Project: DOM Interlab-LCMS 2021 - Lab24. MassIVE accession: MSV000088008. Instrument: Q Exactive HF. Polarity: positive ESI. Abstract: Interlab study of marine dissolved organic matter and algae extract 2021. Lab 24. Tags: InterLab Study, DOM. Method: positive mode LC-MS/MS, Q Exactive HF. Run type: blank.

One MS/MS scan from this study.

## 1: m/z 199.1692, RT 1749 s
pic 111.1169 / 100 [C8H15+ (C4H8O2 lost)]; pic 69.0700 / 57 [C5H9+]; pic 93.0697 / 17 [C7H9+]; pic 66.0889 / 15; pic 55.0546 / 15 [C4H7+]; pic 71.0940 / 13

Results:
1 (199.1692): Likely formula C12H22O2 ([M+H]+, ion C12H23O2+).
Chance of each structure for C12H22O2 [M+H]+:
0.44 1-Octen-3-yl butyrate, C=CC(CCCCC)OC(=O)CCC
0.56 something else
